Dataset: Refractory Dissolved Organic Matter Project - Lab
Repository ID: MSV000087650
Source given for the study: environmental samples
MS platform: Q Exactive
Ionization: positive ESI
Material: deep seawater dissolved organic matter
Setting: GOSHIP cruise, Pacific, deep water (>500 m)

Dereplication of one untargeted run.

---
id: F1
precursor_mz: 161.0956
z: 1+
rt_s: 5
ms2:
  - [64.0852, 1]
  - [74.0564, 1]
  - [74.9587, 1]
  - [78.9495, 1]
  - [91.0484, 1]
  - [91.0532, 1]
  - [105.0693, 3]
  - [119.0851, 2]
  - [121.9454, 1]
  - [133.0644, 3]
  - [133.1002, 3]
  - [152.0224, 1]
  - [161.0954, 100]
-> Ion formula C11H13O+; adduct and structure open. (p = 1.00).
Fragment ions: 161.0954 C11H13O+ precursor; 133.1002 C10H13+ loss of CO; 133.0644 C9H9O+ loss of C2H4; 119.0851 C9H11+ loss of C2H2O; 105.0693 C8H9+ loss of C3H4O; 91.0532 C7H7+ loss of C4H6O
Possible structures for C11H14O2 [M+H-H2O]+ (probability): Ethyl 3-phenylpropionate, CCOC(=O)CCc1ccccc1 0.14; something else 0.86

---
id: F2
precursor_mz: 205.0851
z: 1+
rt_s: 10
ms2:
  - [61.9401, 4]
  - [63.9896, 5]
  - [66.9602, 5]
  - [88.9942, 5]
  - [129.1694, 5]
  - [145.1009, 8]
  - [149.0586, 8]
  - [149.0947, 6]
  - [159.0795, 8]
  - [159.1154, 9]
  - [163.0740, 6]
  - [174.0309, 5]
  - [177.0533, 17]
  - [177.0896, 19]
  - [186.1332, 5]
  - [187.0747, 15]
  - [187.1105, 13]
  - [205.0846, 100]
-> Ion formula C12H13O3+; adduct and structure open. (p = 1.00).
Fragment ions: 205.0846 C12H13O3+ precursor; 187.0747 C12H11O2+ loss of H2O; 177.0896 C11H13O2+ loss of CO; 177.0533 C10H9O3+ loss of C2H4; 163.0740 C10H11O2+ loss of C2H2O; 159.0795 C11H11O+ loss of CH2O2; 149.0947 C10H13O+ loss of C2O2; 149.0586 C9H9O2+ loss of C3H4O

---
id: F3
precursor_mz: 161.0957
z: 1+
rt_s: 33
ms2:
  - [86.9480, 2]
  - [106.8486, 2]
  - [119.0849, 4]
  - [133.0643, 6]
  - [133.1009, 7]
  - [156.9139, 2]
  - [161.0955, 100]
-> Ion formula C11H13O+; adduct and structure open. (p = 0.96).
Fragment ions: 161.0955 C11H13O+ precursor; 133.1009 C10H13+ loss of CO; 133.0643 C9H9O+ loss of C2H4; 119.0849 C9H11+ loss of C2H2O
Possible structures for C11H12O [M+H]+ (probability): 7,8-dimethylbicyclo[4.2.1]nona-2,4,7-trien-9-one, CC1=C(C)C2C=CC=CC1C2=O 0.16; tetracyclo[6.2.1.02,4.05,7]undec-9-en-11-one, O=C1C2C=CC1C1CC1C1CC21 0.10; tetracyclo[5.3.1.02,4.08,10]undec-5-en-11-one, O=C1C2C=CC3CC3C1C1CC21 0.07; something else 0.67
